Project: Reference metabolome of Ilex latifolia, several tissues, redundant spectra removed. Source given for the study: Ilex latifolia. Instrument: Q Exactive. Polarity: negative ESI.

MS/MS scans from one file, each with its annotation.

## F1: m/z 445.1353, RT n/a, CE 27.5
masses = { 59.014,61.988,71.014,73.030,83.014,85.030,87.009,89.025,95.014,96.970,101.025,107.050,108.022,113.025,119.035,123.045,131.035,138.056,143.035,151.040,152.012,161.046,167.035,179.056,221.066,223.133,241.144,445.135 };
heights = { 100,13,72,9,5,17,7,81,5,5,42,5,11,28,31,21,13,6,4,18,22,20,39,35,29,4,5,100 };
Ion formula C19H25O12-; adduct and structure open.
Peak formulas, by exact mass: 445.135: C19H25O12- precursor; 241.144: C13H21O4-; 221.066: C8H13O7-; 179.056: C6H11O6-; 167.035: C8H7O4-; 161.046: C6H9O5-; 152.012: C7H4O4-•; 151.040: C8H7O3-; 143.035: C6H7O4-; 131.035: C5H7O4-; 123.045: C7H7O2-; 119.035: C4H7O4-; 113.025: C5H5O3-; 108.022: C6H4O2-•; 107.050: C7H7O-; 101.025: C4H5O3-; 95.014: C5H3O2-; 89.025: C3H5O3-; 87.009: C3H3O3-; 85.030: C4H5O2-; 83.014: C4H3O2-; 73.030: C3H5O2-; 71.014: C3H3O2-; 59.014: C2H3O2-

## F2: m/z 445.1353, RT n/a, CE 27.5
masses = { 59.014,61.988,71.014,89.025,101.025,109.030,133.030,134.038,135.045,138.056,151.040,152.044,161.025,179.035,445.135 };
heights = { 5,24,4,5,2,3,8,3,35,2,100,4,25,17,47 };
Ion formula C19H25O12-; adduct and structure open.
Peak formulas, by exact mass: 445.135: C19H25O12- precursor; 179.035: C9H7O4-; 161.025: C9H5O3-; 151.040: C8H7O3-; 135.045: C8H7O2-; 133.030: C8H5O2-; 89.025: C3H5O3-; 59.014: C2H3O2-

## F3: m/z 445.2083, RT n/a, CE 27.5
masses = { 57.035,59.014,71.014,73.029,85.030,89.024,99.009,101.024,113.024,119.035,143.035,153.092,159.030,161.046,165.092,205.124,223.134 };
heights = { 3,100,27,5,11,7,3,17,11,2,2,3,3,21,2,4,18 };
Ion formula C21H33O10-; adduct and structure open. Class: Prenol lipids.
Ranked candidates: CC(C=CC1(O)C(C)(C)CC(OC2OC(CO)C(O)C(O)C2O)CC1(C)O)=CC(=O)O as [M-H]-, p=0.05; CC(=O)C=CC=C1C(C)(C)CC(OC2OC(CO)C(O)C(O)C2O)CC1(C)O as [M+HCOO]-, p=0.04; CC(=CCC(COC1OC(CO)C(O)C(O)C1O)C(C)C(=O)O)CC1CC(C)C(=O)O1 as [M-H]-, p=0.03; not listed, p=0.88
Peak formulas, by exact mass: 223.134: C13H19O3-; 205.124: C13H17O2-; 161.046: C6H9O5-; 113.024: C5H5O3-; 101.024: C4H5O3-; 89.024: C3H5O3-; 85.030: C4H5O2-; 73.029: C3H5O2-; 71.014: C3H3O2-; 59.014: C2H3O2-

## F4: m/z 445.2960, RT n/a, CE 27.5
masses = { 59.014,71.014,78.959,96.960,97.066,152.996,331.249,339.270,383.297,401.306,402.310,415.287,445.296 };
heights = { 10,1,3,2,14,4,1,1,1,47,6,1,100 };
Likely formula C27H42O5 ([M-H]-, ion C27H41O5-).
Ranked candidates for C27H42O5 [M-H]-: CC12CCC(O)C(C)(C)C1CCC1=C2CCC2(C)C(C(CCC(=O)O)C(=O)O)CCC12C (in silico), p=0.11; not listed, p=0.89
Peak formulas, by exact mass: 445.296: C27H41O5- precursor; 401.306: C26H41O3- (loss of CO2); 97.066: C6H9O-; 59.014: C2H3O2-

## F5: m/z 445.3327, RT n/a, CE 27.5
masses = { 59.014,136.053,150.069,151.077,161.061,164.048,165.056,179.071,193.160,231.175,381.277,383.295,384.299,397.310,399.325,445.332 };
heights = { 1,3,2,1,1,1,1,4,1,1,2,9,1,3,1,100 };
Ion formula C28H45O4-; adduct and structure open.
Peak formulas, by exact mass: 445.332: C28H45O4- precursor; 383.295: C26H39O2- (loss of C2H6O2); 193.160: C13H21O-; 179.071: C10H11O3-; 165.056: C9H9O3-; 161.061: C10H9O2-; 151.077: C9H11O2-; 150.069: C9H10O2-•; 136.053: C8H8O2-•; 59.014: C2H3O2-
